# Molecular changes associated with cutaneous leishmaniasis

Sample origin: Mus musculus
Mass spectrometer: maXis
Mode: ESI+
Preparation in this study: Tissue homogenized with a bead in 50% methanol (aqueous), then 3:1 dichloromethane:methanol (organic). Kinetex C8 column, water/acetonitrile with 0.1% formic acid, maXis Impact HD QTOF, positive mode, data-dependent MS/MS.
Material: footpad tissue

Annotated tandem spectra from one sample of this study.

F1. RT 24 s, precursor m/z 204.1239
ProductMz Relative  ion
79.021    186
80.051    17
84.081    84        C5H10N+
85.028    999       C4H5O2+
86.030    29
98.061    16
107.050   17
108.009   52
113.119   21
123.055   43
126.022   109
144.103   26
145.049   43        C6H9O4+
204.125   113       C9H18NO4+ (precursor)
Assignment: The ion is C9H18NO4+. (p = 1.00)

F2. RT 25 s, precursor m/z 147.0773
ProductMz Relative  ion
84.045    999       C4H6NO+
84.081    124
85.028    21        C4H5O2+
85.049    25
85.086    11
102.055   20        C4H8NO2+
125.011   12
130.050   115       C5H8NO3+
147.078   16        C5H11N2O3+ (precursor)
Assignment: Level 2: Glutamine | C5H10N2O3 | [M+H]+ | NC(=O)CCC(N)C(=O)O

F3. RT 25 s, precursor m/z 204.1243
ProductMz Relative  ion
79.021    126
80.027    15
84.051    14
84.082    70        C5H10N+
85.029    999       C4H5O2+
86.034    53
108.009   17
112.119   11
123.057   23
126.023   164
129.080   17
144.099   27
145.050   12
204.126   182       C9H18NO4+ (precursor)
Assignment: The ion is C9H18NO4+. (p = 1.00)

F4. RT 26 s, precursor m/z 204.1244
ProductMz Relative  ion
79.022    118
80.023    34
80.048    13
84.079    51
84.958    16
85.029    999       C4H5O2+
86.032    33
108.011   28
123.054   39
124.058   29
126.024   142
144.101   41        C7H14NO2+
145.051   35
204.124   145       C9H18NO4+ (precursor)
Assignment: The ion is C9H18NO4+. (p = 1.00)

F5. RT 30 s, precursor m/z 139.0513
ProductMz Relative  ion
79.021    139
93.045    938       C5H5N2+
94.048    54
95.061    140       C5H7N2+
97.040    30        C4H5N2O+
108.017   11
111.037   14
120.031   17
121.040   999       C6H5N2O+
122.045   33
139.051   358       C6H7N2O2+ (precursor)
Assignment: [M+H]+, C6H6N2O2, O=C(O)C=Cc1c[nH]cn1, Urocanic acid [level 2]

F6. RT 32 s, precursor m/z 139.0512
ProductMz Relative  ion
79.022    237
93.045    999       C5H5N2+
94.049    21
95.010    11
95.060    146       C5H7N2+
97.041    49        C4H5N2O+
110.033   12
111.035   22
121.040   979       C6H5N2O+
122.041   42
139.051   367       C6H7N2O2+ (precursor)
Assignment: [M+H]+ of Urocanic acid (C6H6N2O2); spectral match. O=C(O)C=Cc1c[nH]cn1. Belongs to Organoheterocyclic compounds > Azoles.

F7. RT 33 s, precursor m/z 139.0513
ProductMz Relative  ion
79.022    271
80.025    14
93.045    824       C5H5N2+
94.048    53
95.061    135       C5H7N2+
97.041    44        C4H5N2O+
111.038   31
120.038   22
121.040   999       C6H5N2O+
122.043   17
139.051   354       C6H7N2O2+ (precursor)
Assignment: [M+H]+, C6H6N2O2, O=C(O)C=Cc1c[nH]cn1, Urocanic acid [level 2]

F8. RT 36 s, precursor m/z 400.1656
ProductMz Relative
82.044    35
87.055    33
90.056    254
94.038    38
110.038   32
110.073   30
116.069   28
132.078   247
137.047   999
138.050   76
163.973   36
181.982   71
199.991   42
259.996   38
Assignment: No confident match or formula.

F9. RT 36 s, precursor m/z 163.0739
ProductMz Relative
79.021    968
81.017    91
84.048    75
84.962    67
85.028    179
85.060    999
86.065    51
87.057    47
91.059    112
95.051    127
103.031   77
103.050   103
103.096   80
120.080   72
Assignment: Not annotated.

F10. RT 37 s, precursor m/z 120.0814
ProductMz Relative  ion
75.067    12
77.039    93        C6H5+
80.049    18
91.055    179       C7H7+
93.046    61
93.070    180       C7H9+
95.012    26
95.048    62
103.054   999       C8H7+
104.058   44
105.043   166
105.094   12
118.063   53
120.081   839       C8H10N+ (precursor)
Assignment: The ion is C8H10N+. (p = 1.00)

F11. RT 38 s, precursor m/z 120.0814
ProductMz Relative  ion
77.038    55        C6H5+
84.045    19
91.053    161       C7H7+
93.046    41
93.069    76        C7H9+
94.067    11
95.047    61
96.049    13
103.054   999       C8H7+
104.056   100
105.023   17
105.044   272
118.063   25
120.081   604       C8H10N+ (precursor)
Assignment: The ion is C8H10N+. (p = 1.00)

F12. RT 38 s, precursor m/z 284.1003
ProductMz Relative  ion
79.020    24
84.046    67        C4H6NO+
96.045    25
100.991   43
108.012   35
108.047   22
110.036   110       C4H4N3O+
118.067   22
128.045   57        C4H6N3O2+
132.080   19
135.029   308
144.081   33
152.056   999
153.039   260
Assignment: Ion C10H14N5O5+, likely [M+H]+ of C10H13N5O5; structure open. Likely class: Purine nucleosides. (p = 0.97).
Possible structures for C10H13N5O5 [M+H]+ (probability): Guanosine, Nc1nc2c(ncn2C2OC(CO)C(O)C2O)c(=O)[nH]1 42%; something else 58%

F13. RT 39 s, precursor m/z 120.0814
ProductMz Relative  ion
76.993    14
77.040    41        C6H5+
79.055    23
91.054    123       C7H7+
92.055    19
93.047    45
93.071    89        C7H9+
94.072    30
95.053    29
103.055   999       C8H7+
104.057   114
105.044   269
118.070   23
120.081   659       C8H10N+ (precursor)
Assignment: The ion is C8H10N+. (p = 1.00)

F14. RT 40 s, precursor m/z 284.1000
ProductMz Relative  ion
80.022    34
109.053   27
110.035   226       C4H4N3O+
110.068   27
118.065   61        C8H8N+
128.044   70        C4H6N3O2+
132.075   34
134.976   33
135.030   459
152.058   999       C5H6N5O+
153.043   304
154.036   29
156.073   41
188.067   34
Assignment: Ion C10H14N5O5+, likely [M+H]+ of C10H13N5O5; structure open. Likely class: Purine nucleosides. (p = 0.96).
Possible structures for C10H13N5O5 [M+H]+ (probability): Guanosine, Nc1nc2c(ncn2C2OC(CO)C(O)C2O)c(=O)[nH]1 42%; something else 58%

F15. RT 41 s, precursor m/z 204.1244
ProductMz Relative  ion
79.021    309
85.028    999       C4H5O2+
86.003    92
86.033    56
87.049    57
112.112   129       C7H14N+
118.066   69        C8H8N+
126.022   247
129.076   65
143.070   98        C7H11O3+
144.103   59        C7H14NO2+
178.945   60
188.074   85
204.125   298       C9H18NO4+ (precursor)
Assignment: The ion is C9H18NO4+. (p = 1.00)

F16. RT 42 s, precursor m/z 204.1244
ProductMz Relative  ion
79.022    286
84.081    122       C5H10N+
84.959    115
85.028    999       C4H5O2+
117.004   61
118.065   105       C8H8N+
123.053   81
126.022   162
128.062   67
143.077   93
146.061   111
152.967   65
170.053   95
204.122   385       C9H18NO4+ (precursor)
Assignment: The ion is C9H18NO4+. (p = 1.00)

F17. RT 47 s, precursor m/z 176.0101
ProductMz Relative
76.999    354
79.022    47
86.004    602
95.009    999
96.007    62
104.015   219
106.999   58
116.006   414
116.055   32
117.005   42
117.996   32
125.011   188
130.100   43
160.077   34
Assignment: No confident match or formula.

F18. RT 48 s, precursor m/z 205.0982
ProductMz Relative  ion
79.021    272
84.960    342
85.028    663       C4H5O2+
108.011   210
115.057   208
117.056   184
117.070   227       C9H9+
118.065   999       C8H8N+
126.021   173
130.065   182       C9H8N+
132.084   340
144.080   295       C10H10N+
146.061   858       C9H8NO+
188.071   535       C11H10NO2+
Assignment: Ion C11H13N2O2+, likely [M+H]+ of C11H12N2O2; structure open. Likely class: Indoles and derivatives. (p = 0.91).
Possible structures for C11H12N2O2 [M+H]+ (probability): Tryptophan, NC(Cc1c[nH]c2ccccc12)C(=O)O 35%; something else 65%

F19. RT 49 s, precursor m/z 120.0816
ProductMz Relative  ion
77.038    51        C6H5+
80.048    15
91.054    184       C7H7+
92.056    19
92.109    10
93.045    15
93.070    112       C7H9+
95.048    99
103.054   999       C8H7+
104.056   13
105.044   267
118.061   17
120.081   671       C8H10N+ (precursor)
Assignment: The ion is C8H10N+. (p = 1.00)

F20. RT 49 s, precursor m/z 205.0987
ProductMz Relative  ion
79.020    370
84.957    245
85.028    350
117.059   192
118.065   999       C8H8N+
126.019   291
130.065   195       C9H8N+
132.081   203       C9H10N+
142.066   150       C10H8N+
143.073   390
144.081   635       C10H10N+
146.060   895       C9H8NO+
159.091   353       C10H11N2+
188.073   660       C11H10NO2+
Assignment: Formula C11H12N2O2, ion [M+H]+. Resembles Tryptophan (NC(Cc1c[nH]c2ccccc12)C(=O)O) but not peak for peak; possibly an isomer. Class: Indoles and derivatives.

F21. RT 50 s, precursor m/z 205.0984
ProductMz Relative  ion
79.022    129
84.961    148
85.029    221
115.054   335       C9H7+
117.060   127
118.066   999       C8H8N+
119.071   124
143.074   516
144.081   279       C10H10N+
146.062   443       C9H8NO+
147.061   124
159.092   151       C10H11N2+
170.061   201       C11H8NO+
188.073   725       C11H10NO2+
Assignment: C11H12N2O2, [M+H]+: Tryptophan or an isomer (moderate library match). NC(Cc1c[nH]c2ccccc12)C(=O)O

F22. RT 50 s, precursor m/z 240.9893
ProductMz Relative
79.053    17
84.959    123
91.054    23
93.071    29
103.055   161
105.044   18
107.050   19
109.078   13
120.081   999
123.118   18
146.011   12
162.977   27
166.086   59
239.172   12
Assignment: Not annotated.

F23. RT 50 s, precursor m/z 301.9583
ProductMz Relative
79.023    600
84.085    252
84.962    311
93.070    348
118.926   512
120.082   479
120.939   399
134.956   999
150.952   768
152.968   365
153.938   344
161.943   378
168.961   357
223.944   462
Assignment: Unassigned.

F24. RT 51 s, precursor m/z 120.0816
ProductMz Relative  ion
77.039    31
79.054    15
91.054    158       C7H7+
92.057    14
93.045    19
93.070    75        C7H9+
94.071    18
95.050    85
102.046   26
103.054   999       C8H7+
104.058   20
105.045   276
118.065   22
120.081   603       C8H10N+ (precursor)
Assignment: The ion is C8H10N+. (p = 1.00)

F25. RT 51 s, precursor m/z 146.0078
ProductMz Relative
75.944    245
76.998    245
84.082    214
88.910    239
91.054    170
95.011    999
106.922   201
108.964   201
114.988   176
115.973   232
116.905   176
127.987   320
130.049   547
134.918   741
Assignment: Unassigned.

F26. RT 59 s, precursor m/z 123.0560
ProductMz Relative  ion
78.034    179       C5H4N+
79.041    21
80.049    815       C5H6N+
81.055    41
94.053    15
96.044    200       C5H6NO+
105.044   15
106.028   10
106.053   21
119.062   8
123.056   999       C6H7N2O+ (precursor)
Assignment: Best structure, with high confidence: Nicotinamide, NC(=O)c1cccnc1 (C6H6N2O, [M+H]+). Likely class: Pyridines and derivatives. (p = 0.91).
Possible structures for C6H6N2O [M+H]+ (probability): Nicotinamide, NC(=O)c1cccnc1 91%; something else 9%

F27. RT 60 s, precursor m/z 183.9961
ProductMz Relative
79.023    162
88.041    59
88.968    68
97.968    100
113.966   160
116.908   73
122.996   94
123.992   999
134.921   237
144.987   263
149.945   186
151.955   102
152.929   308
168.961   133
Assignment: Unknown.

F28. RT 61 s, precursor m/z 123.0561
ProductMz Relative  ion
78.034    119       C5H4N+
79.039    9
80.050    784       C5H6N+
81.052    24
96.045    195       C5H6NO+
106.028   12
107.052   10
123.055   999       C6H7N2O+ (precursor)
Assignment: Best structure, with high confidence: Nicotinamide, NC(=O)c1cccnc1 (C6H6N2O, [M+H]+). Likely class: Pyridines and derivatives. (p = 0.91).
Possible structures for C6H6N2O [M+H]+ (probability): Nicotinamide, NC(=O)c1cccnc1 91%; something else 9%

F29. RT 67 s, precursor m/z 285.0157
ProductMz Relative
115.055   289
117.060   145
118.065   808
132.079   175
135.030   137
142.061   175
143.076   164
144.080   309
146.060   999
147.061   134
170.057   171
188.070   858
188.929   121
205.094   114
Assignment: Unknown.

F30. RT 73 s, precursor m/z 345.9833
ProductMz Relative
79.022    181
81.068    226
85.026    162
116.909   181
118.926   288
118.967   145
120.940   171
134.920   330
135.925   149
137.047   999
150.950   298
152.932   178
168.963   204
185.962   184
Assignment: No confident match or formula.
